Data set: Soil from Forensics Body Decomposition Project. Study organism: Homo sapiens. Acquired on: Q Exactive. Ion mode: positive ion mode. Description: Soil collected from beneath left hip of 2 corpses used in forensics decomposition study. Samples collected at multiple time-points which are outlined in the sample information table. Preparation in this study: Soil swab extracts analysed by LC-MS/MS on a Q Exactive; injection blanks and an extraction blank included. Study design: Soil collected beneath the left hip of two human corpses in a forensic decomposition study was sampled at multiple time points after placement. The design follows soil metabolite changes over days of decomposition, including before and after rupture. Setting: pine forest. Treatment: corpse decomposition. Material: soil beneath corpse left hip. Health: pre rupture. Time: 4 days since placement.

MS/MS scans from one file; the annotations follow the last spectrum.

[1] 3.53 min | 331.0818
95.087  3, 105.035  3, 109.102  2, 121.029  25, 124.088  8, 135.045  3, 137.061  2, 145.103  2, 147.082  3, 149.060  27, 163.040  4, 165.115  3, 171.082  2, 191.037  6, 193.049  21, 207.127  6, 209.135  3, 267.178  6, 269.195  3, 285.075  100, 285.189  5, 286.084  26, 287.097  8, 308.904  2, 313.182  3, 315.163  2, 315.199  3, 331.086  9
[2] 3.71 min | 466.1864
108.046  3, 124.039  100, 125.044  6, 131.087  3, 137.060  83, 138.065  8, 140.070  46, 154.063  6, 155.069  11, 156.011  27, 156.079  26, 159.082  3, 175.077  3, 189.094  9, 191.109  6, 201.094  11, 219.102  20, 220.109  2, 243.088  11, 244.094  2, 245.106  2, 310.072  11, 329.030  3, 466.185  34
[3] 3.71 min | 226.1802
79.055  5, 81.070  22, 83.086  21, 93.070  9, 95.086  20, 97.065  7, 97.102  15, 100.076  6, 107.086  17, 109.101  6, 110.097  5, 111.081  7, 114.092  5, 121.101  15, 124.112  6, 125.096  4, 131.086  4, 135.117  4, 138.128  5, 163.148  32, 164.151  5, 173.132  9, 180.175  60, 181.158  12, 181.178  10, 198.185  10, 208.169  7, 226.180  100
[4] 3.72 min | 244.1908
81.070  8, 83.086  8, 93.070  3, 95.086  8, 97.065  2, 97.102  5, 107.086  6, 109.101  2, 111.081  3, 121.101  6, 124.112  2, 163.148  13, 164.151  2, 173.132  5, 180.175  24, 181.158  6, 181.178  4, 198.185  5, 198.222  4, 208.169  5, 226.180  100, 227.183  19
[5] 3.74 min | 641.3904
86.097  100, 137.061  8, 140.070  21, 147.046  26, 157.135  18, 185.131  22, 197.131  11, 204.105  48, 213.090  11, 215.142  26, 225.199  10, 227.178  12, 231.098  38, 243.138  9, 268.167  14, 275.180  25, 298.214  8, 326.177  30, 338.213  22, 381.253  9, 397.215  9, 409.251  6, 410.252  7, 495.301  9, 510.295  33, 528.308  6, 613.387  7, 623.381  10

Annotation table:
1 (331.0818): Ion formula C17H15O7+; adduct and structure open.
Annotated peaks: 331.086: precursor; 286.084: C16H14O5+•; 285.075: C16H13O5+ loss of CH2O2; 193.049: C10H9O4+ loss of C7H6O3; 163.040: C9H7O3+ loss of C8H8O4; 149.060: C9H9O2+ loss of C8H6O5; 121.029: C7H5O2+
2 (466.1864): Ion C26H28NO7+, likely [M+H]+ of C26H27NO7; structure open.
Candidates for C26H27NO7 [M+H]+, with the chance of each: COc1cc(CC2COC(c3ccc(O)c(OC)c3)C2COC(=O)c2cccnc2)ccc1O (in silico), p=13%; none of these, p=87%
Annotated peaks: 466.185: precursor; 310.072: C17H12NO5+ loss of C9H16O2; 243.088: C11H15O6+; 219.102: C13H15O3+; 140.070: C7H10NO2+; 137.060: C8H9O2+; 124.039: C6H6NO2+
3 (226.1802): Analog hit: Brassylic acid | O=C(O)CCCCCCCCCCCC(=O)O | [M+H-H2O]+ | delta -0.9840 | +HN -O. Ion formula C13H24NO2+. Most simply O replaced by NH (such as acid to amide), position undetermined. The scaffold is a hypothesis. Co-elutes with 4, which gives this ion as a fragment: possibly formed in the source.
Annotated peaks: 226.180: precursor; 208.169: C13H22NO+ loss of H2O; 181.158: C12H21O+ loss of CH3NO; 180.175: C12H22N+ loss of CH2O2; 173.132: C13H17+ loss of 2 H2O + NH3; 163.148: C12H19+ loss of CH5NO2; 138.128: C9H16N+ loss of C4H8O2; 135.117: C10H15+ loss of C3H9NO2; 131.086: C10H11+ loss of C3H13NO2; 125.096: C8H13O+ loss of C5H11NO; 124.112: C8H14N+ loss of C5H10O2; 121.101: C9H13+ loss of C4H11NO2; 114.092: C6H12NO+ loss of C7H12O; 111.081: C7H11O+ loss of C6H13NO; 110.097: C7H12N+ loss of C6H12O2; 109.101: C8H13+ loss of C5H11NO2; 107.086: C8H11+ loss of C5H13NO2; 100.076: C5H10NO+ loss of C8H14O; 97.102: C7H13+ loss of C6H11NO2; 97.065: C6H9O+ loss of C7H15NO; 95.086: C7H11+ loss of C6H13NO2; 93.070: C7H9+ loss of C6H15NO2; 83.086: C6H11+ loss of C7H13NO2; 81.070: C6H9+ loss of C7H15NO2; 79.055: C6H7+ loss of C7H17NO2
4 (244.1908): Ion C13H26NO3+, likely [M+H]+ of C13H25NO3; structure open.
Candidates for C13H25NO3 [M+H]+, with the chance of each: 13-amino-13-oxotridecanoic acid, NC(=O)CCCCCCCCCCCC(=O)O (in silico), p=21%; none of these, p=79%
Annotated peaks: 226.180: C13H24NO2+ loss of H2O; 208.169: C13H22NO+ loss of 2 H2O; 198.185: C12H24NO+ loss of CH2O2; 181.158: C12H21O+ loss of CH5NO2; 180.175: C12H22N+ loss of CH2O2 + H2O; 173.132: C13H17+ loss of H9NO3; 163.148: C12H19+ loss of CH7NO3; 121.101: C9H13+ loss of C4H13NO3; 107.086: C8H11+ loss of C5H15NO3; 97.102: C7H13+ loss of C6H13NO3; 95.086: C7H11+ loss of C6H15NO3; 83.086: C6H11+ loss of C7H15NO3; 81.070: C6H9+ loss of C7H17NO3
5 (641.3904): Ion C30H53N6O9+, likely [M+H]+ of C30H52N6O9; structure open.
Annotated peaks: 623.381: C30H51N6O8+ loss of H2O; 381.253: C19H33N4O4+; 338.213: C22H28NO2+; 326.177: C20H24NO3+; 298.214: C15H28N3O3+; 275.180: C21H23+; 243.138: C16H19O2+; 231.098: C9H15N2O5+; 157.135: C8H17N2O+; 140.070: C7H10NO2+; 137.061: C8H9O2+; 86.097: C5H12N+
